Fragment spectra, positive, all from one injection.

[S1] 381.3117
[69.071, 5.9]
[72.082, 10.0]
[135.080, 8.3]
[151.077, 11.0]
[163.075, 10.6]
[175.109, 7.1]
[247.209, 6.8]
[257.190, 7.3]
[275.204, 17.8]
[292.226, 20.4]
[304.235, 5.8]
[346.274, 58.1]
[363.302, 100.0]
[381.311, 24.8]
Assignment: Composition C22H41N2O3+; not identified further. RT = 23.9 min.
Peak assignments: 69.071: C5H9+ | 72.082: C4H10N+ | 135.080: C9H11O+ | 163.075: C10H11O2+ | 175.109: C7H15N2O3+ | 292.226: C18H30NO2+ (C4H11NO lost) | 346.274: C22H36NO2+ (H2O + NH3 lost) | 363.302: C22H39N2O2+ (H2O lost) | 381.311: precursor

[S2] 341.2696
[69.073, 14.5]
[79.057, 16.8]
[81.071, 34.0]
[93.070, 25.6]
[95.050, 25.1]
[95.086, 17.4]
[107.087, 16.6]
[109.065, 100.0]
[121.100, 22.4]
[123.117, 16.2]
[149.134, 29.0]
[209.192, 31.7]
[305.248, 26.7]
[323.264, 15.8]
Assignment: Composition C20H37O4+; not identified further. RT = 24.2 min.
Peak assignments: 93.070: C7H9+ | 95.050: C6H7O+ | 95.086: C7H11+ | 107.087: C8H11+ | 109.065: C7H9O+ | 121.100: C9H13+ | 123.117: C9H15+ | 305.248: C20H33O2+ (2 H2O lost)

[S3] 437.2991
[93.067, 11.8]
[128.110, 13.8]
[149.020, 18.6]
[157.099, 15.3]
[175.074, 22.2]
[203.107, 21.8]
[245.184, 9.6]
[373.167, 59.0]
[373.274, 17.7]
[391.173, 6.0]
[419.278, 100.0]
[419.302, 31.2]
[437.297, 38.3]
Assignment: Unassigned. RT = 22.9 min

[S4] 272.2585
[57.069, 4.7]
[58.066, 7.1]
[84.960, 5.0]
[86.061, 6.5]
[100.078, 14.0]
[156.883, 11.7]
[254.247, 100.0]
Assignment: C16H34NO2+; most likely C16H33NO2 as [M+H]+. No structure assigned. RT = 25.6 min.
Structure candidates for C16H33NO2 [M+H]+, most likely first: CCCCCCCCCCCCN1CCOC(O)C1 (in silico) 11% | something else 89%
Peak assignments: 57.069: C4H9+ | 58.066: C3H8N+ | 86.061: C4H8NO+ (C12H26O lost) | 254.247: C16H32NO+ (H2O lost)

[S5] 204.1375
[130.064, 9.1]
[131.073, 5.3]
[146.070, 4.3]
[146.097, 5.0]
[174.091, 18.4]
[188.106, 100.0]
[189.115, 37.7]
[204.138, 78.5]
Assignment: Composition C13H18NO+; not identified further. RT = 29.6 min.
Peak assignments: 130.064: C9H8N+ (C4H10O lost) | 146.097: C10H12N+ (C3H6O lost) | 174.091: C11H12NO+ (C2H6 lost) | 188.106: C12H14NO+ (CH4 lost) | 189.115: C12H15NO+• | 204.138: precursor

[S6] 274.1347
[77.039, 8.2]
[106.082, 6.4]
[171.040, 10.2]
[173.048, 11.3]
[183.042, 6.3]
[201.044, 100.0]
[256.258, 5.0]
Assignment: No confident match or formula. RT = 24.5 min

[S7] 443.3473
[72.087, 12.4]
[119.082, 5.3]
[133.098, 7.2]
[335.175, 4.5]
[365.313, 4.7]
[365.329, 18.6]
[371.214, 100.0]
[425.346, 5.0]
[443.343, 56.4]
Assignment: Not annotated. RT = 24.1 min

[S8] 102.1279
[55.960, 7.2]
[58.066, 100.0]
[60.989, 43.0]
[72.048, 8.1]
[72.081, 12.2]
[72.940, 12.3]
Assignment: C6H16N+; most likely C6H15N as [M+H]+. No structure assigned. RT = 22.9 min.
Structure candidates, most likely first: Triethylamine, CCN(CC)CC as [M+H]+ 40% | diethyl(dimethyl)azanium, CC[N+](C)(C)CC as [M]+ 4% | something else 56%
Peak assignments: 58.066: C3H8N+ (C3H8 lost) | 72.081: C4H10N+ (C2H6 lost)

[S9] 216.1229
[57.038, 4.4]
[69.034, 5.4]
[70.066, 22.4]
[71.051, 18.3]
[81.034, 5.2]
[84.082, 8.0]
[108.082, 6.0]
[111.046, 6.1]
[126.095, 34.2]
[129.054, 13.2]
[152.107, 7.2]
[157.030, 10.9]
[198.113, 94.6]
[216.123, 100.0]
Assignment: Composition C10H18NO4+; not identified further. RT = 24.5 min.
Peak assignments: 69.034: C4H5O+ (C6H13NO3 lost) | 70.066: C4H8N+ (C6H10O4 lost) | 81.034: C5H5O+ (C5H13NO3 lost) | 84.082: C5H10N+ (C5H8O4 lost) | 108.082: C7H10N+ (C3H8O4 lost) | 129.054: C6H9O3+ (C4H9NO lost) | 152.107: C9H14NO+ (CH2O2 + H2O lost) | 198.113: C10H16NO3+ (H2O lost) | 216.123: precursor

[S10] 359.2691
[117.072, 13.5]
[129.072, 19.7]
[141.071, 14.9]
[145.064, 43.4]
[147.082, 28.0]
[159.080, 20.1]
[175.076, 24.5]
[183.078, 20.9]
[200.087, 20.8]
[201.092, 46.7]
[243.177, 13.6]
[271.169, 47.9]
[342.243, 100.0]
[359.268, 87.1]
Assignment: Ion formula probably C22H35N2O2+. RT = 24.0 min.
Peak assignments: 141.071: C11H9+ | 145.064: C10H9O+ | 159.080: C11H11O+ | 175.076: C11H11O2+ (C11H24N2 lost) | 201.092: C13H13O2+ (C9H22N2 lost) | 271.169: C18H23O2+ (C4H12N2 lost) | 342.243: C22H32NO2+ (NH3 lost) | 359.268: precursor

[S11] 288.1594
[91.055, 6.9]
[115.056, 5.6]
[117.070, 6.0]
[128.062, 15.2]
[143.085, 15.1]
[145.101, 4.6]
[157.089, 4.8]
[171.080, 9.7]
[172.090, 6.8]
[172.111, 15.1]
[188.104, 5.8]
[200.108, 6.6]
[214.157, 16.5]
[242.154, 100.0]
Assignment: Composition C17H22NO3+; not identified further. Class: Carboxylic acids and derivatives. RT = 23.4 min.
Peak assignments: 91.055: C7H7+ (C10H15NO3 lost) | 117.070: C9H9+ (C8H13NO3 lost) | 128.062: C10H8+• | 143.085: C11H11+ (C6H11NO3 lost) | 145.101: C11H13+ (C6H9NO3 lost) | 171.080: C12H11O+ (C5H11NO2 lost) | 172.111: C12H14N+ (C5H8O3 lost) | 200.108: C13H14NO+ (C4H8O2 lost) | 242.154: C16H20NO+ (CH2O2 lost)

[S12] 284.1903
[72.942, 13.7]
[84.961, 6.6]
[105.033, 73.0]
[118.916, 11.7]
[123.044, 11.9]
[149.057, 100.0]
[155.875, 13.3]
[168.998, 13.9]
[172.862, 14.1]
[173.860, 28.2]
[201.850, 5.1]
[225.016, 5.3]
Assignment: No confident match or formula. RT = 29.1 min

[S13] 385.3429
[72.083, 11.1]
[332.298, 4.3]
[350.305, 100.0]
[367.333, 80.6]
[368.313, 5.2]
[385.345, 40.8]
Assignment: C22H45N2O3+; most likely C22H44N2O3 as [M+H]+. No structure assigned. RT = 24.4 min.
Peak assignments: 350.305: C22H40NO2+ (H2O + NH3 lost) | 367.333: C22H43N2O2+ (H2O lost) | 385.345: precursor

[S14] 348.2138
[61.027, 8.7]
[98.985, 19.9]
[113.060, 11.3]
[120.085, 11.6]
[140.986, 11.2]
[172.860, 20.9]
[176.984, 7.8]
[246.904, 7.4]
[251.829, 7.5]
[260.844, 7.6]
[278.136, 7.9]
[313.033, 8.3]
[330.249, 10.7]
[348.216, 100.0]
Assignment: No annotation. RT = 28.1 min

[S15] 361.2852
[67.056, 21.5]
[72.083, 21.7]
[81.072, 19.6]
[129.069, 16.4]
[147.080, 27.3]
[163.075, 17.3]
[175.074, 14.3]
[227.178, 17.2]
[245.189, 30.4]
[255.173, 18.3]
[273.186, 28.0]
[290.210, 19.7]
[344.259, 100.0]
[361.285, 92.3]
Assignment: Composition C22H37N2O2+; not identified further. RT = 23.1 min.
Peak assignments: 129.069: C10H9+ | 147.080: C10H11O+ | 163.075: C10H11O2+ (C12H26N2 lost) | 175.074: C11H11O2+ (C11H26N2 lost) | 245.189: C17H25O+ (C5H12N2O lost) | 273.186: C18H25O2+ (C4H12N2 lost) | 290.210: C18H28NO2+ (C4H9N lost) | 344.259: C22H34NO2+ (NH3 lost) | 361.285: precursor

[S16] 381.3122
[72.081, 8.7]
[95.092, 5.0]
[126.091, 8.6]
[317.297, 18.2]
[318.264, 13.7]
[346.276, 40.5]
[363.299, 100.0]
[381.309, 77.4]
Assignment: Composition C22H41N2O3+; not identified further. RT = 25.2 min.
Structure candidates for C22H40N2O3 [M+H]+, most likely first: CCCCCC(O)C=CC1CCC(=O)C1CCCCC(=O)NCCCCN (in silico) 13% | CCCCCC1(O)C(C)=C(C)C(=O)C1CCCCCC(=O)NCCCCN (in silico) 5% | something else 82%
Peak assignments: 72.081: C4H10N+ | 126.091: C7H12NO+ | 317.297: C21H37N2+ (CH2O2 + H2O lost) | 346.276: C22H36NO2+ (H2O + NH3 lost) | 363.299: C22H39N2O2+ (H2O lost) | 381.309: precursor

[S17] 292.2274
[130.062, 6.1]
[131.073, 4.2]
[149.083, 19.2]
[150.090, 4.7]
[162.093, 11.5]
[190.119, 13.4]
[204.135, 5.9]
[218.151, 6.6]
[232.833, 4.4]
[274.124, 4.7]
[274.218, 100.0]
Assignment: C18H30NO2+; most likely C18H29NO2 as [M+H]+. No structure assigned. RT = 28.2 min.
Peak assignments: 149.083: C9H11NO+• | 274.218: C18H28NO+ (H2O lost)

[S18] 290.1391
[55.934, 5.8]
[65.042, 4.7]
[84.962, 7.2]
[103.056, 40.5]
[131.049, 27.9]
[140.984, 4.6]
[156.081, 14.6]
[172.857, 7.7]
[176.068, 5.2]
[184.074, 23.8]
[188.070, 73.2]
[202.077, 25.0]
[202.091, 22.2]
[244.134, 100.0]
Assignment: C16H20NO4+; most likely C16H19NO4 as [M+H]+. No structure assigned. RT = 23.1 min.
Peak assignments: 131.049: C9H7O+ (C7H13NO3 lost) | 156.081: C11H10N+ (C5H10O4 lost) | 184.074: C9H12O4+• | 188.070: C11H10NO2+ (C5H10O2 lost) | 202.077: C16H10+• | 244.134: C15H18NO2+ (CH2O2 lost)

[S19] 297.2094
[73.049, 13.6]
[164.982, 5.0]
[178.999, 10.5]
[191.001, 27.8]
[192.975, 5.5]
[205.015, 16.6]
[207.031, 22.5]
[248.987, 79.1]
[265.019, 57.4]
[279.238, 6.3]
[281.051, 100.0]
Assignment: Unknown. RT = 27.0 min

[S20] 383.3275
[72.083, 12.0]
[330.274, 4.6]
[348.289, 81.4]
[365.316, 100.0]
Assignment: C22H43N2O3+; most likely C22H42N2O3 as [M+H]+. No structure assigned. RT = 23.2 min.
Peak assignments: 348.289: C22H38NO2+ (H2O + NH3 lost) | 365.316: C22H41N2O2+ (H2O lost)

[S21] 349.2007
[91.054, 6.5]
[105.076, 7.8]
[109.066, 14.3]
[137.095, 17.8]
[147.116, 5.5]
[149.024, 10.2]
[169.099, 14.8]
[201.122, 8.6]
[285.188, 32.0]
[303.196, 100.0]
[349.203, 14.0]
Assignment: Composition C20H29O5+; not identified further. RT = 25.5 min.
Peak assignments: 91.054: C7H7+ | 137.095: C9H13O+ | 147.116: C11H15+ | 149.024: C8H5O3+ | 303.196: C19H27O3+ (CH2O2 lost) | 349.203: precursor

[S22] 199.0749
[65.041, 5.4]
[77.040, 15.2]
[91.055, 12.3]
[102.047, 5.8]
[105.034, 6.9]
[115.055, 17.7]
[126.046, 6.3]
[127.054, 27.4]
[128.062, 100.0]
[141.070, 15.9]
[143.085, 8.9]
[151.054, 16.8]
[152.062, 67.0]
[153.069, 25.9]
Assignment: Composition C13H11O2+; not identified further. RT = 23.1 min.
Peak assignments: 91.055: C7H7+ (C6H4O2 lost) | 105.034: C7H5O+ (C6H6O lost) | 115.055: C9H7+ (C4H4O2 lost) | 127.054: C10H7+ (C3H4O2 lost) | 128.062: C10H8+• | 141.070: C11H9+ (C2H2O2 lost) | 143.085: C11H11+ (C2O2 lost) | 151.054: C12H7+ (CH4O2 lost) | 152.062: C12H8+• | 153.069: C12H9+ (CH2O2 lost)

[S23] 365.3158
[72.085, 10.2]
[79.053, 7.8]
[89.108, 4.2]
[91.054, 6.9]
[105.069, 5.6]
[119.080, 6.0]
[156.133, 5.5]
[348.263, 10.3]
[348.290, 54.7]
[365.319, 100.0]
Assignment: Composition C22H41N2O2+; not identified further. RT = 26.3 min.
Peak assignments: 89.108: C4H13N2+ | 91.054: C7H7+ | 105.069: C8H9+ | 348.290: C22H38NO2+ (NH3 lost) | 365.319: precursor

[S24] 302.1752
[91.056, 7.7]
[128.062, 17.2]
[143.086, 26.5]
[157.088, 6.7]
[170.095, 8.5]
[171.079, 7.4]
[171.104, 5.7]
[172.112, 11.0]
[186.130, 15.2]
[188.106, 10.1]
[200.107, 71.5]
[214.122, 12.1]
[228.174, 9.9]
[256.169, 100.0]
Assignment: C18H24NO3+; most likely C18H23NO3 as [M+H]+. No structure assigned. RT = 25.5 min.
Peak assignments: 128.062: C10H8+• | 143.086: C11H11+ (C7H13NO3 lost) | 170.095: C12H12N+ (C6H12O3 lost) | 171.079: C12H11O+ (C6H13NO2 lost) | 172.112: C12H14N+ (C6H10O3 lost) | 188.106: C12H14NO+ (C6H10O2 lost) | 200.107: C13H14NO+ (C5H10O2 lost) | 214.122: C14H16NO+ (C4H8O2 lost) | 228.174: C16H22N+ (C2H2O3 lost) | 256.169: C17H22NO+ (CH2O2 lost)

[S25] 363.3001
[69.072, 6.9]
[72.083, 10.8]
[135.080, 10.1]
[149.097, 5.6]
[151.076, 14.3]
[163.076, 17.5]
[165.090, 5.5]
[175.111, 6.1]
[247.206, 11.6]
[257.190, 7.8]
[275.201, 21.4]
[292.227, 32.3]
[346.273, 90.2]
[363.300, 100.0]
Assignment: Composition C22H39N2O2+; not identified further. RT = 24.3 min.
Peak assignments: 135.080: C9H11O+ | 149.097: C10H13O+ | 151.076: C9H11O2+ | 163.076: C10H11O2+ | 165.090: C10H13O2+ (C12H26N2 lost) | 175.111: C12H15O+ (C10H24N2O lost) | 247.206: C17H27O+ (C5H12N2O lost) | 275.201: C18H27O2+ (C4H12N2 lost) | 292.227: C18H30NO2+ (C4H9N lost) | 346.273: C22H36NO2+ (NH3 lost) | 363.300: precursor

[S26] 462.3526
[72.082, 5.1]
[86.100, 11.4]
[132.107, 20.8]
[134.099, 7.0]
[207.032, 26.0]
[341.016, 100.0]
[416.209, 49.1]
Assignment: Unassigned. RT = 25.1 min

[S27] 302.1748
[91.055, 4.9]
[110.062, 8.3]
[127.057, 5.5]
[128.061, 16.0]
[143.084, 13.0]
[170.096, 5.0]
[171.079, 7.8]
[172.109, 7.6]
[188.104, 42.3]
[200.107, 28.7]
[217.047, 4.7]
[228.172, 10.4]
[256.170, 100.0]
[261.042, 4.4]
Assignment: C18H24NO3+; most likely C18H23NO3 as [M+H]+. No structure assigned. RT = 24.9 min.
Peak assignments: 91.055: C7H7+ | 170.096: C12H12N+ (C6H12O3 lost) | 171.079: C12H11O+ (C6H13NO2 lost) | 200.107: C13H14NO+ (C5H10O2 lost) | 256.170: C17H22NO+ (CH2O2 lost)

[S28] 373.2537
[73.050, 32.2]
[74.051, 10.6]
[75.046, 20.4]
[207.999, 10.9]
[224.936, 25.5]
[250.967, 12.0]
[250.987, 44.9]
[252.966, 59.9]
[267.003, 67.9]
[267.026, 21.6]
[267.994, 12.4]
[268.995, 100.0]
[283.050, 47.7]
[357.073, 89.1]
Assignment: Unknown. RT = 24.1 min

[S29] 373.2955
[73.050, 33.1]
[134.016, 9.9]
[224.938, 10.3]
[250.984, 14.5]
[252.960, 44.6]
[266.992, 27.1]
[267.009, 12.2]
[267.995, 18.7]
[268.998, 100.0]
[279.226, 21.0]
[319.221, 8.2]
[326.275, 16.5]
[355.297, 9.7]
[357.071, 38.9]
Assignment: Unknown. RT = 23.0 min

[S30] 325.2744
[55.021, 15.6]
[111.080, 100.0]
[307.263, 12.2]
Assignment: Ion formula probably C20H37O3+. RT = 23.3 min.
Peak assignments: 111.080: C7H11O+ | 307.263: C20H35O2+ (H2O lost)

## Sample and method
Source given for the study: vinegar
MS platform: Agilent 5977B,  TripleTOF5600
Sample metadata: material: commercial vinegar
Title: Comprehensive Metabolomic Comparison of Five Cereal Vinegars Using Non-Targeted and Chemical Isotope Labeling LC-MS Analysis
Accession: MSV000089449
